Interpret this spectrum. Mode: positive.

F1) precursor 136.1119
#1 53.998 -> 19
#2 70.942 -> 28
#3 79.054 -> 29 "C6H7+ (loss of C3H7N)"
#4 81.070 -> 20 "C6H9+ (loss of C3H5N)"
#5 93.070 -> 32 "C7H9+ (loss of C2H5N)"
#6 94.899 -> 28
#7 107.085 -> 53 "C8H11+ (loss of CH3N)"
#8 111.968 -> 23
#9 119.085 -> 20 "C9H11+ (loss of NH3)"
#10 136.112 -> 1000 "C9H14N+ (precursor)"
Call: The ion is C9H14N+. (p = 1.00). Observed at 8.2 min.

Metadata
Organism: Homo sapiens
Acquired on: Q Exactive
Sampling clock time: 5:20
Clinical group: sleep deprivation
Extract: methanol-water (4:1)
Material: blood plasma
Time: Visit1
Method: C18 positive mode Q Exactive
Title: ONR Primary - Human-Plasma
